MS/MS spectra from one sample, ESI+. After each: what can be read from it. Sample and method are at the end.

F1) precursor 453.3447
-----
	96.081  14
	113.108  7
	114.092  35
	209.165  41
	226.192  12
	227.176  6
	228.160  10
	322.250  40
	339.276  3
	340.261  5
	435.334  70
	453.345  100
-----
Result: Ion formula C24H45N4O4+; adduct and structure open. Class: Lactams. Confidence 0.99. Elutes at 263 s.
Peak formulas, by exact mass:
  96.081 C6H10N+
  113.108 C6H13N2+
  114.092 C6H12NO+
  209.165 C12H21N2O+
  226.192 C12H24N3O+
  227.176 C12H23N2O2+
  228.160 C12H22NO3+
  322.250 C18H32N3O2+
  339.276 C18H35N4O2+
  340.261 C18H34N3O3+
  435.334 C24H43N4O3+ loss of H2O
  453.345 C24H45N4O4+ precursor

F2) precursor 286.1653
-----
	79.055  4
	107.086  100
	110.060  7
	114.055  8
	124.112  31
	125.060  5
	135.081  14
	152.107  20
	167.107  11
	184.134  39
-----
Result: Ion formula C14H24NO5+; adduct and structure open. Confidence 1.00. Elutes at 268 s.
Peak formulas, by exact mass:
  79.055 C6H7+
  107.086 C8H11+
  110.060 C6H8NO+
  114.055 C5H8NO2+
  124.112 C8H14N+
  125.060 C7H9O2+
  135.081 C9H11O+
  152.107 C9H14NO+
  167.107 C10H15O2+
  184.134 C10H18NO2+

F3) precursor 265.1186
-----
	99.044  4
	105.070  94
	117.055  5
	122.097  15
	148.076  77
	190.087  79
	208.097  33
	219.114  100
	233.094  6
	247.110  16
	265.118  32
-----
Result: C13H17N2O4+; most likely C13H16N2O4 as [M+H]+. No structure assigned. Class: Carboxylic acids and derivatives. Confidence 0.97. Elutes at 274 s.
Structure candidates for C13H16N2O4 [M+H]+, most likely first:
  O=C(O)CNC(=O)CC(=O)NCCc1ccccc1 (in silico) (0.22)
  something else (0.78)
Peak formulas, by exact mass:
  99.044 C5H7O2+
  105.070 C8H9+
  117.055 C5H9O3+
  122.097 C8H12N+
  148.076 C9H10NO+
  190.087 C11H12NO2+ loss of C2H5NO2
  208.097 C11H14NO3+ loss of C2H3NO
  219.114 C12H15N2O2+ loss of CH2O2
  265.118 C13H17N2O4+ precursor

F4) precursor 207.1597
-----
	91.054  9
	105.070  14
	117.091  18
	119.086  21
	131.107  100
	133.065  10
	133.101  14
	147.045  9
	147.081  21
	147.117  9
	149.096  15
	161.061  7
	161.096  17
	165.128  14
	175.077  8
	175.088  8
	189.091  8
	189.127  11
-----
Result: C10H23O4+; most likely C10H22O4 as [M+H]+. No structure assigned. Class: Organooxygen compounds. Confidence 0.98. Elutes at 277 s.
Peak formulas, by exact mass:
  91.054 C7H7+
  105.070 C8H9+
  117.091 C6H13O2+ loss of C4H10O2
  119.086 C9H11+ loss of CH12O4
  131.107 C7H15O2+ loss of C3H8O2

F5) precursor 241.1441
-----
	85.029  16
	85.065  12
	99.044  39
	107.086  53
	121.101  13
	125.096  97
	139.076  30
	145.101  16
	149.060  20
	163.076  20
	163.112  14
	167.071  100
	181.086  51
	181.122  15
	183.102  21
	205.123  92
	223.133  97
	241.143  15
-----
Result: C13H21O4+; most likely C13H20O4 as [M+H]+. No structure assigned. Confidence 0.81. Elutes at 279 s.
Peak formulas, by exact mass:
  85.029 C4H5O2+
  85.065 C5H9O+
  99.044 C5H7O2+
  107.086 C8H11+
  121.101 C9H13+
  125.096 C8H13O+
  139.076 C8H11O2+
  145.101 C11H13+ loss of C2H8O4
  163.076 C10H11O2+ loss of C3H10O2
  163.112 C11H15O+ loss of C2H6O3
  167.071 C9H11O3+ loss of C4H10O
  181.086 C10H13O3+ loss of C3H8O
  181.122 C11H17O2+ loss of C2H4O2
  183.102 C10H15O3+ loss of C3H6O
  205.123 C13H17O2+ loss of 2 H2O
  223.133 C13H19O3+ loss of H2O
  241.143 C13H21O4+ precursor

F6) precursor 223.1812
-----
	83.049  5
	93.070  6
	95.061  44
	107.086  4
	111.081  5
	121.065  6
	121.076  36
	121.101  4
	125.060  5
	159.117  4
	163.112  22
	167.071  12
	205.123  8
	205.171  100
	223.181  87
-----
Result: C13H23N2O+; most likely C13H22N2O as [M+H]+. No structure assigned. Confidence 0.86. Elutes at 287 s.
Peak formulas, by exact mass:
  83.049 C5H7O+
  93.070 C7H9+
  95.061 C5H7N2+
  107.086 C8H11+
  111.081 C7H11O+
  121.065 C8H9O+
  121.076 C7H9N2+
  121.101 C9H13+
  159.117 C12H15+ loss of CH8N2O
  163.112 C11H15O+ loss of C2H8N2
  205.171 C13H21N2+ loss of H2O
  223.181 C13H23N2O+ precursor

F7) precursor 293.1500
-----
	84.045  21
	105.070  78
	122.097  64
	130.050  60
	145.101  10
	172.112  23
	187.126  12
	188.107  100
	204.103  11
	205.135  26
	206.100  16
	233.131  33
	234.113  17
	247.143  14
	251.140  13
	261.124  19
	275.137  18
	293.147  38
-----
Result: Ion formula C15H21N2O4+; adduct and structure open. Class: Carboxylic acids and derivatives. Confidence 1.00. Elutes at 288 s.
Peak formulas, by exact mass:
  84.045 C4H6NO+
  105.070 C8H9+
  122.097 C8H12N+
  130.050 C5H8NO3+
  145.101 C11H13+
  172.112 C12H14N+
  188.107 C12H14NO+
  204.103 C12H14NO2+ loss of C3H7NO2
  234.113 C13H16NO3+ loss of C2H5NO
  251.140 C13H19N2O3+ loss of C2H2O
  261.124 C14H17N2O3+ loss of CH4O
  293.147 C15H21N2O4+ precursor

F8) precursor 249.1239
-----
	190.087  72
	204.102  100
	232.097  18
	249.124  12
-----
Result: C13H17N2O3+; most likely C13H16N2O3 as [M+H]+. No structure assigned. Confidence 0.93. Elutes at 297 s.
Structure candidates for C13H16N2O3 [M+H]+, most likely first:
  2-(5-methoxy-1,3-dimethyl-2-oxoindol-3-yl)acetamide, COc1ccc2c(c1)C(C)(CC(N)=O)C(=O)N2C (0.30)
  something else (0.70)
Peak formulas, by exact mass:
  190.087 C11H12NO2+ loss of C2H5NO
  204.102 C12H14NO2+ loss of CH3NO
  232.097 C13H14NO3+ loss of NH3
  249.124 C13H17N2O3+ precursor

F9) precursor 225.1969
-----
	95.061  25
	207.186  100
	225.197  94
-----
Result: C13H25N2O+; most likely C13H24N2O as [M+H]+. No structure assigned. Confidence 0.95. Elutes at 301 s.
Structure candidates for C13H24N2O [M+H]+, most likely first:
  1-(1H-imidazol-2-yl)decan-1-ol, CCCCCCCCCC(O)c1ncc[nH]1 (0.31)
  something else (0.69)
Peak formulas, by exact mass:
  95.061 C5H7N2+
  207.186 C13H23N2+ loss of H2O
  225.197 C13H25N2O+ precursor

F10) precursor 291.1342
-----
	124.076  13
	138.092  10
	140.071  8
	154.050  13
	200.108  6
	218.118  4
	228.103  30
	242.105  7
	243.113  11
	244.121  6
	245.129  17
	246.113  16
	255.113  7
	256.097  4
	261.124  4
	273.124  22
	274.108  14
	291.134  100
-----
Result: C15H19N2O4+; most likely C15H18N2O4 as [M+H]+. No structure assigned. Confidence 0.81. Elutes at 308 s.
Peak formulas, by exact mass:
  124.076 C7H10NO+
  138.092 C8H12NO+
  140.071 C7H10NO2+
  154.050 C7H8NO3+
  200.108 C13H14NO+ loss of C2H5NO3
  218.118 C13H16NO2+ loss of C2H3NO2
  228.103 C14H14NO2+ loss of CH5NO2
  242.105 C14H14N2O2+•
  243.113 C14H15N2O2+ loss of CH4O2
  244.121 C14H16N2O2+•
  245.129 C14H17N2O2+ loss of CH2O2
  246.113 C14H16NO3+ loss of CH3NO
  255.113 C15H15N2O2+ loss of 2 H2O
  256.097 C15H14NO3+ loss of H2O + NH3
  261.124 C14H17N2O3+ loss of CH2O
  273.124 C15H17N2O3+ loss of H2O
  274.108 C15H16NO4+ loss of NH3
  291.134 C15H19N2O4+ precursor

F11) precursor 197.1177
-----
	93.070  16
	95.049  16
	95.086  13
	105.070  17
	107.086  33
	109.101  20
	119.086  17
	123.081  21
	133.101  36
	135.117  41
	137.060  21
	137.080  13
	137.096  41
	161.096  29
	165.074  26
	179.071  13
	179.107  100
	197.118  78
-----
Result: [M+H]+ of C11H16O3. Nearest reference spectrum Loliolide, CC1(C)CC(O)CC2(C)OC(=O)C=C12; the fit is partial, so an isomer is as likely. Compound class: Benzofurans. Elutes at 310 s.
Peak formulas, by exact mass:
  93.070 C7H9+
  95.049 C6H7O+
  95.086 C7H11+
  105.070 C8H9+ loss of C3H8O3
  107.086 C8H11+ loss of C3H6O3
  109.101 C8H13+ loss of C3H4O3
  119.086 C9H11+ loss of C2H6O3
  123.081 C8H11O+ loss of C3H6O2
  133.101 C10H13+ loss of CH2O2 + H2O
  135.117 C10H15+ loss of CH2O3
  137.060 C8H9O2+ loss of C3H8O
  137.096 C9H13O+ loss of C2H4O2
  161.096 C11H13O+ loss of 2 H2O
  179.107 C11H15O2+ loss of H2O
  197.118 C11H17O3+ precursor

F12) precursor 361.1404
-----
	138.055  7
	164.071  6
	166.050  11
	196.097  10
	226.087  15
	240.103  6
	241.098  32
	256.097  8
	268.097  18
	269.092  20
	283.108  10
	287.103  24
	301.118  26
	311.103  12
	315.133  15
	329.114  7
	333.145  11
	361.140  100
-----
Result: Ion formula C18H21N2O6+; adduct and structure open. Confidence 0.99. Elutes at 311 s.
Peak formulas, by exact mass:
  138.055 C7H8NO2+
  164.071 C9H10NO2+
  166.050 C8H8NO3+
  196.097 C10H14NO3+
  226.087 C14H12NO2+
  240.103 C15H14NO2+
  241.098 C14H13N2O2+
  256.097 C15H14NO3+
  268.097 C16H14NO3+ loss of C2H7NO3
  269.092 C15H13N2O3+ loss of C3H8O3
  283.108 C16H15N2O3+ loss of C2H6O3
  287.103 C15H15N2O4+ loss of C3H6O2
  301.118 C16H17N2O4+ loss of C2H4O2
  311.103 C17H15N2O4+ loss of CH6O2
  329.114 C17H17N2O5+ loss of CH4O
  333.145 C17H21N2O5+ loss of CO
  361.140 C18H21N2O6+ precursor

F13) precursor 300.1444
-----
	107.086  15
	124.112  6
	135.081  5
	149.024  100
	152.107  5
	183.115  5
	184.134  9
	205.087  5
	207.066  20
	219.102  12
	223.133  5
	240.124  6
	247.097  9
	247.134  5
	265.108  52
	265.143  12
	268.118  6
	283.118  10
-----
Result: Ion formula C14H22NO6+; adduct and structure open. Confidence 1.00. Elutes at 320 s.
Peak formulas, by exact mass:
  107.086 C8H11+
  135.081 C9H11O+
  149.024 C8H5O3+
  152.107 C9H14NO+
  184.134 C10H18NO2+
  205.087 C12H13O3+ loss of C2H9NO3
  207.066 C11H11O4+ loss of C3H11NO2
  219.102 C13H15O3+ loss of CH7NO3
  223.133 C13H19O3+ loss of CH3NO3
  240.124 C12H18NO4+ loss of C2H4O2
  247.097 C14H15O4+ loss of 2 H2O + NH3
  265.108 C14H17O5+ loss of H2O + NH3
  268.118 C13H18NO5+ loss of CH4O
  283.118 C14H19O6+ loss of NH3

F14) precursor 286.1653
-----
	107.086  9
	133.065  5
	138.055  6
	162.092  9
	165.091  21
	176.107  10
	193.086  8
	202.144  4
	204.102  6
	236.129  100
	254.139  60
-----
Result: Ion formula C14H24NO5+; adduct and structure open. Confidence 1.00. Elutes at 320 s.
Peak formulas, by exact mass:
  107.086 C8H11+
  133.065 C9H9O+
  138.055 C7H8NO2+
  165.091 C10H13O2+
  176.107 C11H14NO+
  193.086 C11H13O3+ loss of C3H11NO2
  202.144 C10H20NO3+ loss of C4H4O2
  204.102 C12H14NO2+ loss of C2H10O3
  236.129 C13H18NO3+ loss of CH6O2
  254.139 C13H20NO4+ loss of CH4O

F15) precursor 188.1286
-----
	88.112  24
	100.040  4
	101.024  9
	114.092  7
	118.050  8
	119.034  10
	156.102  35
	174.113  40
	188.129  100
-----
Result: C9H18NO3+; most likely C9H17NO3 as [M+H]+. No structure assigned. Confidence 0.91. Elutes at 321 s.
Structure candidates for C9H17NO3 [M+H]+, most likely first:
  methyl 3-(3-methylbutylamino)-3-oxopropanoate, COC(=O)CC(=O)NCCC(C)C (0.11)
  something else (0.89)
Peak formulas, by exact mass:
  88.112 C5H14N+
  100.040 C4H6NO2+ loss of C5H12O
  101.024 C4H5O3+ loss of C5H13N
  114.092 C6H12NO+ loss of C3H6O2
  118.050 C4H8NO3+ loss of C5H10
  156.102 C8H14NO2+ loss of CH4O
  174.113 C8H16NO3+ loss of CH2
  188.129 C9H18NO3+ precursor

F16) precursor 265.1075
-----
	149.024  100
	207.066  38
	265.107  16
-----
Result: Ion formula C14H17O5+; adduct and structure open. Confidence 1.00. Elutes at 325 s.
Peak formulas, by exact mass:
  149.024 C8H5O3+
  207.066 C11H11O4+ loss of C3H6O
  265.107 C14H17O5+ precursor

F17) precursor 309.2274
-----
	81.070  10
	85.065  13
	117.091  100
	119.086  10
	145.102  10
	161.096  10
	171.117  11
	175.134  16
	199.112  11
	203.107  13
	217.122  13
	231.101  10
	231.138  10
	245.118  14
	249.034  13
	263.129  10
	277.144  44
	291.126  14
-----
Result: C15H33O6+; most likely C15H32O6 as [M+H]+. No structure assigned. Confidence 0.93. Elutes at 325 s.
Peak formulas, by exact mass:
  81.070 C6H9+
  85.065 C5H9O+
  117.091 C6H13O2+
  119.086 C9H11+
  145.102 C11H13+
  161.096 C11H13O+
  175.134 C9H19O3+

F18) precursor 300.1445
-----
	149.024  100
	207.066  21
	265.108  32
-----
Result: Ion formula C14H22NO6+; adduct and structure open. Class: Benzene and substituted derivatives. Confidence 0.99. Elutes at 326 s.
Peak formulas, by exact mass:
  149.024 C8H5O3+
  207.066 C11H11O4+ loss of C3H11NO2
  265.108 C14H17O5+ loss of H2O + NH3

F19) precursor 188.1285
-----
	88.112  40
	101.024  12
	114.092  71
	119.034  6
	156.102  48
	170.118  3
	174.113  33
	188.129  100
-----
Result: C9H18NO3+; most likely C9H17NO3 as [M+H]+. No structure assigned. Confidence 0.93. Elutes at 327 s.
Structure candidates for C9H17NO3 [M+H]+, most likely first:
  methyl 3-(3-methylbutylamino)-3-oxopropanoate, COC(=O)CC(=O)NCCC(C)C (0.11)
  something else (0.89)
Peak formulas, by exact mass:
  88.112 C5H14N+
  101.024 C4H5O3+ loss of C5H13N
  114.092 C6H12NO+ loss of C3H6O2
  156.102 C8H14NO2+ loss of CH4O
  170.118 C9H16NO2+ loss of H2O
  174.113 C8H16NO3+ loss of CH2
  188.129 C9H18NO3+ precursor

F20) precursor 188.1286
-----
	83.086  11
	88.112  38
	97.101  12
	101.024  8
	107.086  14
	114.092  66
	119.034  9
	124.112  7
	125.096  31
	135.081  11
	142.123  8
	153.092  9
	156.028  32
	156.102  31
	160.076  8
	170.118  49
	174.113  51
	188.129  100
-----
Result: C9H18NO3+; most likely C9H17NO3 as [M+H]+. No structure assigned. Confidence 0.88. Elutes at 334 s.
Peak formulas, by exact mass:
  83.086 C6H11+
  88.112 C5H14N+
  97.101 C7H13+ loss of C2H5NO3
  101.024 C4H5O3+ loss of C5H13N
  107.086 C8H11+ loss of CH7NO3
  114.092 C6H12NO+ loss of C3H6O2
  124.112 C8H14N+ loss of CH2O2 + H2O
  125.096 C8H13O+ loss of CH5NO2
  135.081 C9H11O+ loss of 2 H2O + NH3
  142.123 C8H16NO+ loss of CH2O2
  153.092 C9H13O2+ loss of H2O + NH3
  156.102 C8H14NO2+ loss of CH4O
  170.118 C9H16NO2+ loss of H2O
  174.113 C8H16NO3+ loss of CH2
  188.129 C9H18NO3+ precursor

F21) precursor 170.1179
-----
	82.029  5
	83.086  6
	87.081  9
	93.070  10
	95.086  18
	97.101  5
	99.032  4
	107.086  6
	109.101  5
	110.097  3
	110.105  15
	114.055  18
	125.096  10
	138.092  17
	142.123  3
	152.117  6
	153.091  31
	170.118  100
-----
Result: C9H16NO2+; most likely C9H15NO2 as [M+H]+. No structure assigned. Confidence 0.79. Elutes at 342 s.
Peak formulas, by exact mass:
  82.029 C4H4NO+ loss of C5H12O
  83.086 C6H11+ loss of C3H5NO2
  87.081 C5H11O+ loss of C4H5NO
  93.070 C7H9+ loss of C2H7NO2
  95.086 C7H11+ loss of C2H5NO2
  97.101 C7H13+ loss of C2H3NO2
  107.086 C8H11+ loss of CH5NO2
  109.101 C8H13+ loss of CH3NO2
  110.097 C7H12N+ loss of C2H4O2
  114.055 C5H8NO2+ loss of C4H8
  125.096 C8H13O+ loss of CH3NO
  138.092 C8H12NO+ loss of CH4O
  142.123 C8H16NO+ loss of CO
  153.091 C9H13O2+ loss of NH3
  170.118 C9H16NO2+ precursor

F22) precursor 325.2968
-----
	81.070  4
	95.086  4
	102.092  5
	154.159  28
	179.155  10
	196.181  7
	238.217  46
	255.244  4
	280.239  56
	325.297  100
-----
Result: C18H37N4O+; most likely C18H36N4O as [M+H]+. No structure assigned. Confidence 0.83. Elutes at 348 s.
Peak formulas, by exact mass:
  81.070 C6H9+
  95.086 C7H11+
  102.092 C5H12NO+
  154.159 C10H20N+
  179.155 C11H19N2+
  196.181 C11H22N3+
  238.217 C15H28NO+ loss of C3H9N3
  255.244 C15H31N2O+ loss of C3H6N2
  280.239 C16H30N3O+ loss of C2H7N
  325.297 C18H37N4O+ precursor

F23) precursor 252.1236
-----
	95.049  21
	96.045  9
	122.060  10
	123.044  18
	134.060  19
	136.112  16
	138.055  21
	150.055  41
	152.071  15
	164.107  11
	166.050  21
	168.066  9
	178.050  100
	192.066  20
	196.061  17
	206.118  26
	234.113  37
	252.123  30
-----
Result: Ion formula C13H18NO4+; adduct and structure open. Confidence 1.00. Elutes at 351 s.
Peak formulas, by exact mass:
  95.049 C6H7O+
  96.045 C5H6NO+
  122.060 C7H8NO+
  123.044 C7H7O2+
  134.060 C8H8NO+
  136.112 C9H14N+
  138.055 C7H8NO2+
  150.055 C8H8NO2+
  152.071 C8H10NO2+
  164.107 C10H14NO+ loss of C3H4O3
  166.050 C8H8NO3+ loss of C5H10O
  168.066 C8H10NO3+ loss of C5H8O
  178.050 C9H8NO3+ loss of C4H10O
  192.066 C10H10NO3+ loss of C3H8O
  196.061 C9H10NO4+ loss of C4H8
  206.118 C12H16NO2+ loss of CH2O2
  234.113 C13H16NO3+ loss of H2O
  252.123 C13H18NO4+ precursor

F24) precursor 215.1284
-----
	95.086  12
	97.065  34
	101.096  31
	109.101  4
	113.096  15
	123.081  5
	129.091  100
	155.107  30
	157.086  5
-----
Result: Ion formula C11H19O4+; adduct and structure open. May be an in-source fragment. Confidence 0.99. Elutes at 352 s.
Peak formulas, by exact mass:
  95.086 C7H11+
  97.065 C6H9O+
  101.096 C6H13O+
  109.101 C8H13+
  113.096 C7H13O+
  123.081 C8H11O+ loss of C3H8O3
  129.091 C7H13O2+ loss of C4H6O2
  155.107 C9H15O2+ loss of C2H4O2
  157.086 C8H13O3+ loss of C3H6O

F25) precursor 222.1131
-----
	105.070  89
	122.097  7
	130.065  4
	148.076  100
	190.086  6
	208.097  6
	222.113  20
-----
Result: C12H16NO3+; most likely C12H15NO3 as [M+H]+. No structure assigned. Class: Fatty Acyls. Confidence 1.00. Elutes at 352 s.
Structure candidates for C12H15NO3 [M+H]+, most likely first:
  methyl 3-oxo-3-(2-phenylethylamino)propanoate, COC(=O)CC(=O)NCCc1ccccc1 (0.18)
  O=C(O)CCC(=O)NCCc1ccccc1 (0.04)
  something else (0.78)
Peak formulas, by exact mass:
  105.070 C8H9+
  122.097 C8H12N+
  130.065 C9H8N+ loss of C3H8O3
  148.076 C9H10NO+ loss of C3H6O2
  190.086 C11H12NO2+ loss of CH4O
  208.097 C11H14NO3+ loss of CH2
  222.113 C12H16NO3+ precursor

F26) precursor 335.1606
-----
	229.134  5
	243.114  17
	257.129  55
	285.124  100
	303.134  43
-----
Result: C17H23N2O5+; most likely C17H22N2O5 as [M+H]+. No structure assigned. Confidence 0.93. Elutes at 353 s.
Peak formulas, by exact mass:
  229.134 C14H17N2O+
  243.114 C14H15N2O2+ loss of C3H8O3
  257.129 C15H17N2O2+ loss of C2H6O3
  285.124 C16H17N2O3+ loss of CH6O2
  303.134 C16H19N2O4+ loss of CH4O

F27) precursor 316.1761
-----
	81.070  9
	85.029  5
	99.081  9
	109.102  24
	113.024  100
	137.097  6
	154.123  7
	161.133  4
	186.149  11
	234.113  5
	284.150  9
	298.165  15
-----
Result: C15H26NO6+; most likely C15H25NO6 as [M+H]+. No structure assigned. Confidence 0.91. Elutes at 355 s.
Peak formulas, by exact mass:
  81.070 C6H9+
  85.029 C4H5O2+
  99.081 C6H11O+
  109.102 C8H13+
  113.024 C5H5O3+
  137.097 C9H13O+
  154.123 C9H16NO+
  161.133 C12H17+
  186.149 C10H20NO2+
  234.113 C13H16NO3+ loss of C2H10O3
  284.150 C14H22NO5+ loss of CH4O
  298.165 C15H24NO5+ loss of H2O

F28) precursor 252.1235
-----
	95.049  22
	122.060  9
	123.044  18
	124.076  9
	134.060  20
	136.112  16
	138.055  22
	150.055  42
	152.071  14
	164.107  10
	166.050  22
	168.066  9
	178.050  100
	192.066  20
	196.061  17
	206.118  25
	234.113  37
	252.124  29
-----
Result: Ion formula C13H18NO4+; adduct and structure open. Confidence 1.00. Elutes at 357 s.
Peak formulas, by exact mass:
  95.049 C6H7O+
  122.060 C7H8NO+
  123.044 C7H7O2+
  124.076 C7H10NO+
  134.060 C8H8NO+
  136.112 C9H14N+
  138.055 C7H8NO2+
  150.055 C8H8NO2+
  152.071 C8H10NO2+
  164.107 C10H14NO+ loss of C3H4O3
  166.050 C8H8NO3+ loss of C5H10O
  168.066 C8H10NO3+ loss of C5H8O
  178.050 C9H8NO3+ loss of C4H10O
  192.066 C10H10NO3+ loss of C3H8O
  196.061 C9H10NO4+ loss of C4H8
  206.118 C12H16NO2+ loss of CH2O2
  234.113 C13H16NO3+ loss of H2O
  252.124 C13H18NO4+ precursor

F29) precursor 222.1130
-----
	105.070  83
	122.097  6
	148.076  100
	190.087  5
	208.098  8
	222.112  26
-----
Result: C12H16NO3+; most likely C12H15NO3 as [M+H]+. No structure assigned. Class: Fatty Acyls. Confidence 1.00. Elutes at 358 s.
Structure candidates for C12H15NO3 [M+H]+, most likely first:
  methyl 3-oxo-3-(2-phenylethylamino)propanoate, COC(=O)CC(=O)NCCc1ccccc1 (0.18)
  O=C(O)CCC(=O)NCCc1ccccc1 (0.04)
  something else (0.78)
Peak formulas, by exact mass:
  105.070 C8H9+
  122.097 C8H12N+
  148.076 C9H10NO+ loss of C3H6O2
  190.087 C11H12NO2+ loss of CH4O
  208.098 C11H14NO3+ loss of CH2
  222.112 C12H16NO3+ precursor

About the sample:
Source given for the study: environmental samples
MS platform: Q Exactive
Setting: coral reef, Moorea
Material: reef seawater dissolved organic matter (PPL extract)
Extract: solid-phase extraction (PPL)
Data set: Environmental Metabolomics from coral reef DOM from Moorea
